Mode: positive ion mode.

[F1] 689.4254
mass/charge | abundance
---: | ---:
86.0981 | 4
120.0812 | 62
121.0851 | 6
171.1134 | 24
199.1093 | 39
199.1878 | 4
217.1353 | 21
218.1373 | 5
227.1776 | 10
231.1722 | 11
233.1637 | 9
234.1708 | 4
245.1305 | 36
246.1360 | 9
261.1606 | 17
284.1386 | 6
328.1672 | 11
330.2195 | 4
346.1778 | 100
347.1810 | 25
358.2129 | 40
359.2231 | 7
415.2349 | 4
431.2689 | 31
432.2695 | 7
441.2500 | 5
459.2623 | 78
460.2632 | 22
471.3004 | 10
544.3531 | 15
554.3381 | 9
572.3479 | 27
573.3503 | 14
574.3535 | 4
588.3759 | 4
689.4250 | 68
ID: C35H57N6O8+; most likely C35H56N6O8 as [M+H]+. No structure assigned. Class: Polypeptides. Estimated probability 0.97. RT 255 s.
Annotated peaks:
  689.4250 = C35H57N6O8+ precursor
  588.3759 = C31H50N5O6+
  572.3479 = C30H46N5O6+
  554.3381 = C30H44N5O5+
  346.1778 = C18H24N3O4+
  328.1672 = C18H22N3O3+
  261.1606 = C15H21N2O2+
  245.1305 = C14H17N2O2+
  231.1722 = C11H23N2O3+
  227.1776 = C12H23N2O2+
  217.1353 = C13H17N2O+
  199.1093 = C9H15N2O3+
  171.1134 = C8H15N2O2+
  86.0981 = C5H12N+

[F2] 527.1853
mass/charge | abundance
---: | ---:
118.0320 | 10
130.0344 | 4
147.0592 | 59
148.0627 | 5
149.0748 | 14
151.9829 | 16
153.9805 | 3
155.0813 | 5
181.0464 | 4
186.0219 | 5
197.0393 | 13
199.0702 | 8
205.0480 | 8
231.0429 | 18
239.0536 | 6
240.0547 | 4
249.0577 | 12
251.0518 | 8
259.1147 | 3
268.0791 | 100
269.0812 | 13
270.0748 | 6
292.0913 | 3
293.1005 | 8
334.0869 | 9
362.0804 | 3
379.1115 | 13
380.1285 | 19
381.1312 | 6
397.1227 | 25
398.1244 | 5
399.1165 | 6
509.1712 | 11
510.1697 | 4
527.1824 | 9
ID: C19H35N4O9S2+; most likely C19H34N4O9S2 as [M+H]+. No structure assigned. Class: Carboxylic acids and derivatives. Estimated probability 0.91. RT 98 s.
Possible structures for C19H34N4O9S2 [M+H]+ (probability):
  CC(C)(CO)C(O)C(=O)NCCC(=O)NCCSSCC(NC(=O)CCC(N)C(=O)O)C(=O)O (in silico): 0.21
  other: 0.79
Annotated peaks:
  527.1824 = C19H35N4O9S2+ precursor
  380.1285 = C17H22N3O5S+
  186.0219 = C7H8NO3S+
  155.0813 = C7H11N2O2+
  149.0748 = C5H13N2OS+
  147.0592 = C5H11N2OS+
  118.0320 = C4H8NOS+

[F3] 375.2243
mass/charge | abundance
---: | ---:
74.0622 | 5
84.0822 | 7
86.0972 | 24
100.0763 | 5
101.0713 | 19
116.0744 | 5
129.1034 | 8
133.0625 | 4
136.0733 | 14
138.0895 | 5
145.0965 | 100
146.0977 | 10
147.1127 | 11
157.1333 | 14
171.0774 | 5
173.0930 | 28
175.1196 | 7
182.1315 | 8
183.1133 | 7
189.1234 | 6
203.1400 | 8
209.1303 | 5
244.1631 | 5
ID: C16H31N4O6+; most likely C16H30N4O6 as [M+H]+. No structure assigned. Estimated probability 0.93. RT 63 s.
Possible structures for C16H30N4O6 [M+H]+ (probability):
  CC(C)CC(NC(=O)C(C)NC(=O)C(C)NC(=O)C(N)C(C)O)C(=O)O (in silico): 0.07
  CCC(C)C(NC(=O)C(C)NC(=O)C(C)NC(=O)C(N)C(C)O)C(=O)O (in silico): 0.04
  CC(C)CC(NC(=O)C(C)NC(=O)C(N)C(C)O)C(=O)NC(C)C(=O)O: 0.03
  other: 0.86
Annotated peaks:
  209.1303 = C11H17N2O2+
  203.1400 = C9H19N2O3+
  189.1234 = C8H17N2O3+
  183.1133 = C9H15N2O2+
  175.1196 = C6H15N4O2+
  173.0930 = C7H13N2O3+
  171.0774 = C7H11N2O3+
  157.1333 = C8H17N2O+
  147.1127 = C6H15N2O2+
  145.0965 = C6H13N2O2+
  138.0895 = C3H12N3O3+
  136.0733 = C3H10N3O3+
  133.0625 = C4H9N2O3+
  101.0713 = C4H9N2O+
  100.0763 = C5H10NO+
  86.0972 = C5H12N+
  84.0822 = C5H10N+

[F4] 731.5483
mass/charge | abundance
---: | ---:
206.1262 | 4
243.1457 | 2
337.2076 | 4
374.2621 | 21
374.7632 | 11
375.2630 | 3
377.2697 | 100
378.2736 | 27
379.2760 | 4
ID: Composition C42H76NaO8+; not identified further. Estimated probability 0.99. RT 461 s.

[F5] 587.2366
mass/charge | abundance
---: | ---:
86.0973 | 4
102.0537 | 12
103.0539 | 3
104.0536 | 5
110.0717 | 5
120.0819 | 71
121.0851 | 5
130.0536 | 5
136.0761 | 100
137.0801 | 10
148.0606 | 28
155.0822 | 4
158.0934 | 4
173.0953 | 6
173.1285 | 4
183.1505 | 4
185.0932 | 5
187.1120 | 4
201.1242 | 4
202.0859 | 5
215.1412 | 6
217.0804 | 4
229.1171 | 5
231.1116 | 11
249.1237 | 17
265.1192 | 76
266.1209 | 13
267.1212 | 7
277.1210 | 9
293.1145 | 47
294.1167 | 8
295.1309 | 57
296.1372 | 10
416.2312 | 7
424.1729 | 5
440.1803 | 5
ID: C28H35N4O10+; most likely C28H34N4O10 as [M+H]+. No structure assigned. Class: Polypeptides. Estimated probability 0.99. RT 175 s.
Possible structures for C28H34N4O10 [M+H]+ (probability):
  NC(Cc1ccc(O)cc1)C(=O)NC(CCC(=O)O)C(=O)NC(Cc1ccccc1)C(=O)NC(CCC(=O)O)C(=O)O (in silico): 0.21
  other: 0.79
Annotated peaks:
  424.1729 = C19H26N3O8+
  295.1309 = C14H19N2O5+
  293.1145 = C14H17N2O5+
  277.1210 = C14H17N2O4+
  265.1192 = C13H17N2O4+
  249.1237 = C13H17N2O3+
  229.1171 = C5H17N4O6+
  215.1412 = C10H19N2O3+
  185.0932 = C8H13N2O3+
  155.0822 = C7H11N2O2+
  148.0606 = C5H10NO4+
  136.0761 = C8H10NO+
  110.0717 = C5H8N3+
  86.0973 = C5H12N+

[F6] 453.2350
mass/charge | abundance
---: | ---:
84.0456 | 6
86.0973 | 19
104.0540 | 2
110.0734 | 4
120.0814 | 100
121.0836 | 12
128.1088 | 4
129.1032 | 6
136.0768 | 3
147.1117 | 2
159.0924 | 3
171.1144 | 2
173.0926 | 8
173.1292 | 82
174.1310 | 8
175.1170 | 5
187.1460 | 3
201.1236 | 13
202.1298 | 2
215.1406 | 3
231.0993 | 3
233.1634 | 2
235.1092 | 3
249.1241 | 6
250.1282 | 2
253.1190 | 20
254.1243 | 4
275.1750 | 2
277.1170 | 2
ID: C21H33N4O7+; most likely C21H32N4O7 as [M+H]+. No structure assigned. Class: Polypeptides. Estimated probability 0.96. RT 188 s.
Possible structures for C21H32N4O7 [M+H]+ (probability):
  CC(C)CC(NC(=O)C(N)CO)C(=O)NC(Cc1ccccc1)C(=O)NC(CO)C(=O)O (in silico): 0.08
  CCC(C)C(NC(=O)C(N)CO)C(=O)NC(Cc1ccccc1)C(=O)NC(CO)C(=O)O (in silico): 0.05
  other: 0.87
Annotated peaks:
  253.1190 = C12H17N2O4+
  249.1241 = C13H17N2O3+
  201.1236 = C9H17N2O3+
  173.1292 = C8H17N2O2+
  173.0926 = C7H13N2O3+
  128.1088 = C7H14NO+
  86.0973 = C5H12N+
  84.0456 = C4H6NO+

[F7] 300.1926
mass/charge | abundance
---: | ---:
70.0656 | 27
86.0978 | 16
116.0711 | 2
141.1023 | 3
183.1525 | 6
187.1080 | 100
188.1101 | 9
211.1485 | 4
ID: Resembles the [M+H]+ spectrum of diprotin A (CCC(C)C(N)C(=O)N1CCCC1C(=O)NC(C(=O)O)C(C)CC, m/z 342.2387); the precursor differs by -C3H6. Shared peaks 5, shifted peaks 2. Ion C14H26N3O4+, neutral C14H25N3O4. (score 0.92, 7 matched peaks). RT 59 s.
Annotated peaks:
  187.1080 = C8H15N2O3+
  141.1023 = C7H13N2O+
  116.0711 = C5H10NO2+
  86.0978 = C5H12N+
  70.0656 = C4H8N+

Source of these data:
Organism or sample type: Mus musculus
MS platform: impact
Sample: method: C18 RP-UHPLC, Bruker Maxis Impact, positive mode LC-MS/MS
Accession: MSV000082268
